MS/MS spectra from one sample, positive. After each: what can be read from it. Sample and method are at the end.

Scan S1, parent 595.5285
577.5214=100 C37H69O4+ (H2O lost); 313.2744=59 C19H37O3+; 339.2902=56 C21H39O3+; 595.5300=46 C37H71O5+ (precursor); 265.2718=17; 264.2694=13; 559.5643=4; 239.2380=3; 283.2819=2
Interpretation: Ion formula probably C37H71O5+. Eluted at 474 s.

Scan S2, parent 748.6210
748.6196=100 C42H87NO7P+ (precursor); 184.0738=30 C5H15NO4P+; 607.5679=13 C39H75O4+; 449.3273=1; 124.9995=1
Interpretation: [M+H]+ of PC O-34:0, C42H86NO7P (rule-based lipid annotation). Only the total of carbons and double bonds is known. Eluted at 477 s.

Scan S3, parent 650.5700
615.5351=100 C40H71O4+ (H2O + NH3 lost); 650.5717=56 C40H76NO5+ (precursor); 353.3058=34 C22H41O3+; 337.2723=30 C21H37O3+; 633.5457=21 C40H73O5+ (NH3 lost); 339.2915=18 C21H39O3+; 351.2894=15 C22H39O3+; 327.2909=3; 325.2741=3; 363.2917=2; 559.5217=2
Interpretation: Fragments are those of a diacylglycerol. Mass fits DG 37:3, C40H72O5, as [M+NH4]+. Eluted at 474 s.

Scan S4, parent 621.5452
339.2907=100 C21H39O3+; 603.5380=92 C39H71O4+ (H2O lost); 621.5461=84 C39H73O5+ (precursor); 265.2672=13; 264.2692=10; 585.5815=5; 529.4961=4; 236.2381=3; 247.2426=2
Interpretation: Likely formula C39H72O5 ([M+H]+, ion C39H73O5+). Class: Glycerolipids. (p = 0.98). Eluted at 479 s.

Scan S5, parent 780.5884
780.5876=100 C45H83NO7P+ (precursor); 389.3057=50 C25H41O3+; 392.2928=24 C20H43NO4P+; 639.5713=16 C43H75O3+; 512.3120=4 C27H47NO6P+; 184.0732=3 C5H15NO4P+; 307.3018=2 C21H39O+; 762.5820=2; 294.3161=1; 601.5209=1; 721.4774=1; 466.3289=1
Interpretation: Ion formula C45H83NO7P+; adduct and structure open. Class: Glycerophospholipids. (p = 1.00). Eluted at 464 s.

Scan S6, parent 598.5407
563.5037=100 C36H67O4+ (H2O + NH3 lost); 339.2911=39 C21H39O3+; 299.2592=35 C18H35O3+; 325.2752=26 C20H37O3+; 598.5424=25 C36H72NO5+ (precursor); 313.2751=25 C19H37O3+; 581.5154=8 C36H69O5+ (NH3 lost); 327.2910=3; 311.2602=3
Interpretation: Lipid: DG 33:1 (C36H68O5, [M+NH4]+). Sum composition; the individual chains are not resolved. Eluted at 461 s.

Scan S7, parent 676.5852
676.5842=100 C42H78NO5+ (precursor); 641.5496=71 C42H73O4+ (H2O + NH3 lost); 659.5582=53 C42H75O5+ (NH3 lost); 339.2900=40 C21H39O3+; 616.1746=35; 377.3055=28 C24H41O3+; 659.5049=13; 197.0809=13 C10H13O4+; 353.3066=9 C22H41O3+; 303.2660=7; 363.2877=6 C23H39O3+; 327.2913=5 C20H39O3+; 285.2586=5 C21H33+; 389.3057=4 C25H41O3+; 121.0998=2; 391.3196=2; 289.2518=2; 191.1792=2; 175.1509=2; 315.2675=2; 149.1345=2; 379.3203=2
Interpretation: Lipid: DG 18:1_21:3 (C42H74O5, [M+NH4]+). Eluted at 485 s.

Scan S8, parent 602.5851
602.5864=100 C40H76NO2+ (precursor); 264.2694=42 C18H34N+; 236.2383=10 C16H30N+; 584.5767=9 C40H74NO+ (H2O lost); 282.2794=5 C18H36NO+; 252.2691=4 C17H34N+; 572.5844=2; 254.2480=1; 224.2357=1
Interpretation: Ion formula C40H76NO2+; adduct and structure open. Class: Sphingolipids. (p = 1.00). Eluted at 478 s.

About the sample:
Organism or sample type: Mus musculus
This injection: material: liver tissue (pooled); genotype: control (shLacz adenovirus); treatment: 5% ethanol diet, 10 days; method: positive mode
Title: Metabolomics Workbench ST000674 - GNPS - Bmal1-ethanol based diet and liver injury
Repository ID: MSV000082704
